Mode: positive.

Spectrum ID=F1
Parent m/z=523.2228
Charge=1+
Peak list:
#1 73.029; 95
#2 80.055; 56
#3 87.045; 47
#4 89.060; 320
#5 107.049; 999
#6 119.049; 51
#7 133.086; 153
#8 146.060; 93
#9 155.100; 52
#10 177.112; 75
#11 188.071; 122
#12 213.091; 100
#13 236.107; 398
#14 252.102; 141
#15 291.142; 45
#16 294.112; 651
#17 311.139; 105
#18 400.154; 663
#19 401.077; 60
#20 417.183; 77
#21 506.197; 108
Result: Likely formula C32H30N2O5 ([M+H]+, ion C32H31N2O5+). Estimated probability 0.93. It comes off at 3.2 min.
Peak assignments: 73.029 C3H5O2+; 87.045 C4H7O2+; 107.049 C7H7O+; 119.049 C8H7O+; 146.060 C9H8NO+; 188.071 C11H10NO2+; 213.091 C14H13O2+; 236.107 C16H14NO+; 252.102 C16H14NO2+; 294.112 C18H16NO3+; 311.139 C18H19N2O3+; 400.154 C25H22NO4+ loss of C7H9NO; 506.197 C32H28NO5+ loss of NH3

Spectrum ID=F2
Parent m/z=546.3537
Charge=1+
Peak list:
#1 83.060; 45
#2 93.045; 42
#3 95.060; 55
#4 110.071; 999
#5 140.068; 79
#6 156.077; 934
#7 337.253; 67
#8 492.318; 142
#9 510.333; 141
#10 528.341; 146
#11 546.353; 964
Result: Likely formula C30H47N3O6 ([M+H]+, ion C30H48N3O6+). Likely class: Steroids and steroid derivatives. Estimated probability 0.99. It comes off at 3.2 min.
Structure candidates for C30H47N3O6 [M+H]+, most likely first: His-CA, CC(CCC(=O)NC(Cc1cnc[nH]1)C(=O)O)C1CCC2C3C(O)CC4CC(O)CCC4(C)C3CC(O)C12C: 0.14; His-bMCA, CC(CCC(=O)NC(Cc1cnc[nH]1)C(=O)O)C1CCC2C3C(O)C(O)C4CC(O)CCC4(C)C3CCC12C (in silico): 0.08; something else: 0.78
Peak assignments: 83.060 C4H7N2+; 93.045 C5H5N2+; 95.060 C5H7N2+; 110.071 C5H8N3+; 156.077 C6H10N3O2+; 337.253 C24H33O+; 492.318 C27H44N2O6+•; 510.333 C30H44N3O4+ loss of 2 H2O; 528.341 C30H46N3O5+ loss of H2O; 546.353 C30H48N3O6+ (precursor)

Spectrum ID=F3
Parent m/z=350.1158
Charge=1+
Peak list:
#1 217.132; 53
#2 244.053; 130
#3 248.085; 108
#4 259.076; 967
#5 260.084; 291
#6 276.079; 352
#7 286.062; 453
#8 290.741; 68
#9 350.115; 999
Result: No confident match or formula. It comes off at 3.2 min.

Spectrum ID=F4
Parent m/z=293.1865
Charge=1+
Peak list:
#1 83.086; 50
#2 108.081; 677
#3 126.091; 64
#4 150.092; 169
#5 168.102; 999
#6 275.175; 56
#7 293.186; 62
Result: Composition C16H25N2O3+; not identified further. Estimated probability 0.98. It comes off at 3.3 min.
Peak assignments: 83.086 C6H11+; 108.081 C7H10N+ loss of C9H15NO3; 126.091 C7H12NO+ loss of C9H13NO2; 150.092 C9H12NO+ loss of C7H13NO2; 168.102 C9H14NO2+ loss of C7H11NO; 275.175 C16H23N2O2+ loss of H2O; 293.186 C16H25N2O3+ (precursor)

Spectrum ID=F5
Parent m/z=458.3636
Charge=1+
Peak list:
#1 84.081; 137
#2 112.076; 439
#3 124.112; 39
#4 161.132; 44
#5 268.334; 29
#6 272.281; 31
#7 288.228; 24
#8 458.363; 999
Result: Composition C29H48NO3+; not identified further. Estimated probability 0.99. It comes off at 3.5 min.
Structure candidates for C29H47NO3 [M+H]+, most likely first: CC1=C(CC2CCCC3CC(=O)CCC32C)C(C)CCC2(C1)OC1CC(C)CN(O)C1C2C: 0.15; CCOC12CC(C)CNC1C(C)C1C(CC3C4CCC5CC(=O)CCC5(C)C4CCC31C)O2 (in silico): 0.07; CC(=O)N1CC(C)CCC12OC1CC3C4CCC5CC(O)CCC5(C)C4CCC3(C)C1C2C: 0.03; something else: 0.75
Peak assignments: 84.081 C5H10N+; 112.076 C6H10NO+; 124.112 C8H14N+; 161.132 C12H17+; 458.363 C29H48NO3+ (precursor)

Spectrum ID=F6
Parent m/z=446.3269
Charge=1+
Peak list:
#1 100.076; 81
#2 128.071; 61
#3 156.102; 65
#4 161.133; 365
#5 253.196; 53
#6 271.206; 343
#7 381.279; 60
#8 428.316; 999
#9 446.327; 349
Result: Composition C27H44NO4+; not identified further. Likely class: Steroids and steroid derivatives. Estimated probability 1.00. It comes off at 3.5 min.
Peak assignments: 100.076 C5H10NO+; 128.071 C6H10NO2+; 156.102 C8H14NO2+; 161.133 C12H17+; 271.206 C19H27O+ loss of C8H17NO3; 381.279 C26H37O2+ loss of CH7NO2; 428.316 C27H42NO3+ loss of H2O; 446.327 C27H44NO4+ (precursor)

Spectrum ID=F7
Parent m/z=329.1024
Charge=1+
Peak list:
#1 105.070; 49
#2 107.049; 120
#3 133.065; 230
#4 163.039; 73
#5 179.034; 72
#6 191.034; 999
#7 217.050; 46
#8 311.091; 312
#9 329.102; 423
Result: Likely formula C18H16O6 ([M+H]+, ion C18H17O6+). Estimated probability 0.98. It comes off at 3.5 min.
Peak assignments: 105.070 C8H9+; 107.049 C7H7O+; 133.065 C9H9O+ loss of C9H8O5; 163.039 C9H7O3+ loss of C9H10O3; 179.034 C9H7O4+ loss of C9H10O2; 191.034 C10H7O4+ loss of C8H10O2; 217.050 C12H9O4+ loss of C6H8O2; 311.091 C18H15O5+ loss of H2O; 329.102 C18H17O6+ (precursor)

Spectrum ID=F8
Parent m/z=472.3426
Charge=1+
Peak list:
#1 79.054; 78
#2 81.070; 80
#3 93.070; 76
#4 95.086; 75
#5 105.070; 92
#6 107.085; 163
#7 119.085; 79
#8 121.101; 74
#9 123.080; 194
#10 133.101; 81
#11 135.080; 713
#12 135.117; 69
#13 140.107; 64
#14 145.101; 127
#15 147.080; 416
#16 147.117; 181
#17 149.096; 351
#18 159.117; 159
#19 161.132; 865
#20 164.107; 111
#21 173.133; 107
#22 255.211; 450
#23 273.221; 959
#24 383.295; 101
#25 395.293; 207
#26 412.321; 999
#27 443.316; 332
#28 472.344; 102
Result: Composition C29H46NO4+; not identified further. Likely class: Steroids and steroid derivatives. Estimated probability 0.99. It comes off at 3.5 min.
Peak assignments: 79.054 C6H7+; 81.070 C6H9+; 93.070 C7H9+; 95.086 C7H11+; 105.070 C8H9+; 107.085 C8H11+; 119.085 C9H11+; 121.101 C9H13+; 123.080 C8H11O+; 133.101 C10H13+; 135.080 C9H11O+; 135.117 C10H15+; 140.107 C8H14NO+; 145.101 C11H13+; 147.080 C10H11O+; 147.117 C11H15+; 149.096 C10H13O+; 159.117 C12H15+; 161.132 C12H17+; 164.107 C10H14NO+; 173.133 C13H17+; 255.211 C19H27+; 273.221 C19H29O+ loss of C10H17NO3; 383.295 C26H39O2+ loss of C3H7NO2; 395.293 C27H39O2+ loss of C2H7NO2; 412.321 C27H42NO2+ loss of C2H4O2; 443.316 C28H43O4+ loss of CH3N; 472.344 C29H46NO4+ (precursor)

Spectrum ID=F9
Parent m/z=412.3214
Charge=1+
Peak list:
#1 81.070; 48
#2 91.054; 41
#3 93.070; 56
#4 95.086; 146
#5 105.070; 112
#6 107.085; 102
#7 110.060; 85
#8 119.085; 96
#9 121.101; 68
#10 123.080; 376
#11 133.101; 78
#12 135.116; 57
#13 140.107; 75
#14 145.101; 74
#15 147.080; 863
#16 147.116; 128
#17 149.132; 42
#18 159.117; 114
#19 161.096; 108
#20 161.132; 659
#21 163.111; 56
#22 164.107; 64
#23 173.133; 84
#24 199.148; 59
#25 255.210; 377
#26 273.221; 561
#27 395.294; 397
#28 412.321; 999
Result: Tentative composition C27H42NO2+. Likely class: Steroids and steroid derivatives. Estimated probability 0.90. It comes off at 3.6 min.
Peak assignments: 81.070 C6H9+; 91.054 C7H7+; 93.070 C7H9+; 95.086 C7H11+; 105.070 C8H9+; 107.085 C8H11+; 110.060 C6H8NO+; 119.085 C9H11+; 121.101 C9H13+; 123.080 C8H11O+; 133.101 C10H13+; 135.116 C10H15+; 140.107 C8H14NO+; 145.101 C11H13+; 147.080 C10H11O+; 147.116 C11H15+; 149.132 C11H17+; 159.117 C12H15+; 161.096 C11H13O+; 161.132 C12H17+; 163.111 C11H15O+; 164.107 C10H14NO+; 173.133 C13H17+; 199.148 C15H19+; 255.210 C19H27+ loss of C8H15NO2; 273.221 C19H29O+ loss of C8H13NO; 395.294 C27H39O2+ loss of NH3; 412.321 C27H42NO2+ (precursor)

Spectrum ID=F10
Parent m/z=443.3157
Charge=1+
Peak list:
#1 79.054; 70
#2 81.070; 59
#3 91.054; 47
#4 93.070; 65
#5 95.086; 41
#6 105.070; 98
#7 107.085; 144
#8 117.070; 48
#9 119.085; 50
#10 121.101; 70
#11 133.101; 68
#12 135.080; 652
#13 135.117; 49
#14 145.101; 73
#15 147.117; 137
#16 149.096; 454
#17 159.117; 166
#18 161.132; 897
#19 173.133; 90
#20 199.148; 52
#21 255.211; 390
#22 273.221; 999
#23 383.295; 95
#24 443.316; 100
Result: Composition C28H43O4+; not identified further. Estimated probability 0.92. It comes off at 3.6 min.
Peak assignments: 79.054 C6H7+; 81.070 C6H9+; 91.054 C7H7+; 93.070 C7H9+; 95.086 C7H11+; 105.070 C8H9+; 107.085 C8H11+; 117.070 C9H9+; 119.085 C9H11+; 121.101 C9H13+; 133.101 C10H13+; 135.080 C9H11O+; 135.117 C10H15+; 145.101 C11H13+; 147.117 C11H15+; 149.096 C10H13O+; 159.117 C12H15+; 161.132 C12H17+; 173.133 C13H17+; 199.148 C15H19+; 255.211 C19H27+ loss of C9H16O4; 273.221 C19H29O+ loss of C9H14O3; 383.295 C26H39O2+ loss of C2H4O2; 443.316 C28H43O4+ (precursor)

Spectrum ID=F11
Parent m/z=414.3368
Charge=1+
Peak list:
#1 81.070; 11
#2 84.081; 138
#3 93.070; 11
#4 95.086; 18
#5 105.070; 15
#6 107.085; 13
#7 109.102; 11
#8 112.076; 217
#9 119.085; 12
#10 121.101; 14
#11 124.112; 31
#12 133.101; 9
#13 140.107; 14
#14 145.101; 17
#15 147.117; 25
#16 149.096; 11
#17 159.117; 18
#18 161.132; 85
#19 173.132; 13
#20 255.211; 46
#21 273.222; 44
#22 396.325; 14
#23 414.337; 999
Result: Composition C27H44NO2+; not identified further. Estimated probability 1.00. It comes off at 3.6 min.
Peak assignments: 81.070 C6H9+; 84.081 C5H10N+; 93.070 C7H9+; 95.086 C7H11+; 105.070 C8H9+; 107.085 C8H11+; 109.102 C8H13+; 112.076 C6H10NO+; 119.085 C9H11+; 121.101 C9H13+; 124.112 C8H14N+; 133.101 C10H13+; 140.107 C8H14NO+; 145.101 C11H13+; 147.117 C11H15+; 149.096 C10H13O+; 159.117 C12H15+; 161.132 C12H17+; 173.132 C13H17+; 255.211 C19H27+ loss of C8H17NO2; 273.222 C19H29O+ loss of C8H15NO; 396.325 C27H42NO+ loss of H2O; 414.337 C27H44NO2+ (precursor)

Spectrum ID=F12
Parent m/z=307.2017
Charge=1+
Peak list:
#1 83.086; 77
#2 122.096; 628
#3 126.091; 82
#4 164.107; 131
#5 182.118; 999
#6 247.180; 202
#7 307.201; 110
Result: Tentative composition C17H27N2O3+. Estimated probability 0.51. It comes off at 3.6 min.
Peak assignments: 83.086 C6H11+; 122.096 C8H12N+ loss of C9H15NO3; 126.091 C7H12NO+ loss of C10H15NO2; 164.107 C10H14NO+ loss of C7H13NO2; 182.118 C10H16NO2+ loss of C7H11NO; 247.180 C15H23N2O+ loss of C2H4O2; 307.201 C17H27N2O3+ (precursor)

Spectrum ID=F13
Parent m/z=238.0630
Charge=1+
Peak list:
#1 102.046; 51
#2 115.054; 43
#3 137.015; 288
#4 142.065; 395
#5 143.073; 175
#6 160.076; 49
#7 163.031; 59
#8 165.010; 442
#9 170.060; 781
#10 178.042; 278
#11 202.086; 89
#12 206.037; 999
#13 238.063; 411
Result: Composition C12H13ClNO2+; not identified further. Estimated probability 1.00. It comes off at 3.6 min.
Peak assignments: 115.054 C9H7+ loss of C3H6ClNO2; 137.015 C8H6Cl+ loss of C4H7NO2; 142.065 C10H8N+ loss of C2H5ClO2; 143.073 C10H9N+•; 160.076 C10H10NO+ loss of C2H3ClO; 163.031 C10H8Cl+ loss of C2H5NO2; 165.010 C9H6ClO+ loss of C3H7NO; 170.060 C11H8NO+ loss of CH5ClO; 178.042 C10H9ClN+ loss of C2H4O2; 202.086 C12H12NO2+ loss of HCl; 206.037 C11H9ClNO+ loss of CH4O; 238.063 C12H13ClNO2+ (precursor)

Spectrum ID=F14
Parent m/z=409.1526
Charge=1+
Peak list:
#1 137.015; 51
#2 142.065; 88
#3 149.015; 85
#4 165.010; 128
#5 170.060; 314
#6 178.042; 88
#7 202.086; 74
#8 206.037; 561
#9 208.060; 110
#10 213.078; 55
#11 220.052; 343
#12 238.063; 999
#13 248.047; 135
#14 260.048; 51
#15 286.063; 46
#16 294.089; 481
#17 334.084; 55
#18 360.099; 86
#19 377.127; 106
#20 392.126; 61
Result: [M+H]+ of amlodipine (C20H25ClN2O5); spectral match. CCOC(=O)C1=C(COCCN)NC(C)=C(C(=O)OC)C1c1ccccc1Cl. Belongs to Pyridines and derivatives. It comes off at 3.6 min.
Peak assignments: 137.015 C8H6Cl+; 142.065 C10H8N+; 149.015 C9H6Cl+; 165.010 C9H6ClO+; 170.060 C11H8NO+; 178.042 C10H9ClN+; 202.086 C12H12NO2+; 206.037 C11H9ClNO+; 208.060 C10H10NO4+; 220.052 C12H11ClNO+ loss of C8H15NO4; 238.063 C12H13ClNO2+ loss of C8H13NO3; 248.047 C13H11ClNO2+ loss of C7H15NO3; 260.048 C14H11ClNO2+ loss of C6H15NO3; 294.089 C15H17ClNO3+ loss of C5H9NO2; 334.084 C17H17ClNO4+ (piece *C1=C(C(=O)OCC)C(c2ccccc2Cl)C(C(=O)OC)=C(C)N1); 360.099 C19H19ClNO4+ loss of CH7NO; 377.127 C19H22ClN2O4+ loss of CH4O

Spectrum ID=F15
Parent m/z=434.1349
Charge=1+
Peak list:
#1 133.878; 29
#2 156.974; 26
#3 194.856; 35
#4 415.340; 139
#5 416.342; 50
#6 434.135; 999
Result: Not annotated. It comes off at 3.6 min.

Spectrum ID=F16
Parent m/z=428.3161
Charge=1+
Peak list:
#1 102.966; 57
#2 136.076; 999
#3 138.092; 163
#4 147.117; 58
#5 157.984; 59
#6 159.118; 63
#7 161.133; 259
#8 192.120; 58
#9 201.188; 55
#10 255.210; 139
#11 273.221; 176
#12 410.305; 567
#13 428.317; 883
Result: Likely formula C27H41NO3 ([M+H]+, ion C27H42NO3+). Likely class: Steroids and steroid derivatives. Estimated probability 0.92. It comes off at 3.6 min.
Structure candidates for C27H41NO3 [M+H]+, most likely first: Cc1cnc(C(C)C2C(O)CC3C4CCC5CC(O)CCC5(C)C4CCC32C)c(O)c1 (in silico): 0.17; something else: 0.83
Peak assignments: 136.076 C8H10NO+; 138.092 C8H12NO+; 147.117 C11H15+; 159.118 C12H15+; 161.133 C12H17+; 255.210 C19H27+ loss of C8H15NO3; 273.221 C19H29O+ loss of C8H13NO2; 410.305 C27H40NO2+ loss of H2O; 428.317 C27H42NO3+ (precursor)

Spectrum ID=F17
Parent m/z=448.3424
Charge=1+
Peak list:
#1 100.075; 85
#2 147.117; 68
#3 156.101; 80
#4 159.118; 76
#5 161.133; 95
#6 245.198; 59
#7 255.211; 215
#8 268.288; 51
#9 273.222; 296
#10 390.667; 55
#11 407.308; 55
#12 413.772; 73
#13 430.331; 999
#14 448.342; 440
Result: Composition C27H46NO4+; not identified further. Likely class: Steroids and steroid derivatives. Estimated probability 1.00. It comes off at 3.7 min.
Peak assignments: 100.075 C5H10NO+; 147.117 C11H15+; 156.101 C8H14NO2+; 159.118 C12H15+; 161.133 C12H17+; 255.211 C19H27+ loss of C8H19NO4; 273.222 C19H29O+ loss of C8H17NO3; 430.331 C27H44NO3+ loss of H2O; 448.342 C27H46NO4+ (precursor)

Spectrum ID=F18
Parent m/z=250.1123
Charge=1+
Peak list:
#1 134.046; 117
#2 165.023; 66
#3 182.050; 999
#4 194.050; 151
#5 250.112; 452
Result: Likely formula C11H15N5S ([M+H]+, ion C11H16N5S+). Likely class: Imidazopyrimidines. Estimated probability 0.97. It comes off at 3.7 min.
Structure candidates for C11H15N5S [M+H]+, most likely first: N-(3-methylbut-2-enyl)-2-methylsulfanyl-7H-purin-6-amine, CSc1nc(NCC=C(C)C)c2[nH]cnc2n1: 0.18; something else: 0.82
Peak assignments: 134.046 C5H4N5+ loss of C6H12S; 165.023 C6H5N4S+ loss of C5H11N; 182.050 C6H8N5S+ loss of C5H8; 194.050 C7H8N5S+ loss of C4H8; 250.112 C11H16N5S+ (precursor)

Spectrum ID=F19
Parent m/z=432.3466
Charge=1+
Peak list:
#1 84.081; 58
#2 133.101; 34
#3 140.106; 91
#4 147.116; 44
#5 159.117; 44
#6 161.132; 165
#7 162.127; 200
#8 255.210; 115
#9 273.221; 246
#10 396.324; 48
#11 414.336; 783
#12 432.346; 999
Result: Likely formula C27H45NO3 ([M+H]+, ion C27H46NO3+). Likely class: Steroids and steroid derivatives. Estimated probability 0.96. It comes off at 3.8 min.
Structure candidates for C27H45NO3 [M+H]+, most likely first: CC1CNC2(OC3CC4C5CCC6CC(O)CCC6(C)C5CCC4(C)C3C2C)C(O)C1: 0.10; something else: 0.90
Peak assignments: 84.081 C5H10N+; 133.101 C10H13+; 140.106 C8H14NO+; 147.116 C11H15+; 159.117 C12H15+; 161.132 C12H17+; 162.127 C11H16N+; 255.210 C19H27+ loss of C8H19NO3; 273.221 C19H29O+ loss of C8H17NO2; 414.336 C27H44NO2+ loss of H2O; 432.346 C27H46NO3+ (precursor)

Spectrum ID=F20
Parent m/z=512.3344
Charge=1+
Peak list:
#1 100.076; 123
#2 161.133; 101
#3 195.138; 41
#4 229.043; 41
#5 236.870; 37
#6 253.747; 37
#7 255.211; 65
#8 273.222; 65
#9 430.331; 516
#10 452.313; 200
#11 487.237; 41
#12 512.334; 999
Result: Likely formula C29H47NO5 ([M+Na]+, ion C29H47NNaO5+). Likely class: Steroids and steroid derivatives. Estimated probability 0.94. It comes off at 3.8 min.
Structure candidates for C29H47NO5 [M+Na]+, most likely first: CC(=O)OC1CC(CO)CNC12OC1CC3C4CCC5CC(O)CCC5(C)C4CCC3(C)C1C2C (in silico): 0.15; CC(=O)OC1CCC2(C)C(CCC3C2CCC2(C)C3CC3OC4(NCC(CO)CC4O)C(C)C32)C1 (in silico): 0.06; something else: 0.79
Peak assignments: 100.076 C5H10NO+; 161.133 C12H17+; 195.138 C12H19O2+; 255.211 C19H27+; 430.331 C27H44NO3+ loss of C2H3NaO2; 452.313 C27H43NNaO3+ loss of C2H4O2; 512.334 C29H47NNaO5+ (precursor)

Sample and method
Organisms in the study include: Homo sapiens, Solanum lycopersicum
MS platform: Q Exactive
Study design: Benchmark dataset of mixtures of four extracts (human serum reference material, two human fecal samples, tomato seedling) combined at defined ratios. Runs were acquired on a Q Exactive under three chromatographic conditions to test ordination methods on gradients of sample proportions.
Sample metadata: extract: 70/30 methanol/water, SPE; material: mixture of extracts; method: C18-polar chromatography, positive mode, Q Exactive; group: mixture percent fecal 1_fecal 2_tomato_serum: 0_50_0_50
Data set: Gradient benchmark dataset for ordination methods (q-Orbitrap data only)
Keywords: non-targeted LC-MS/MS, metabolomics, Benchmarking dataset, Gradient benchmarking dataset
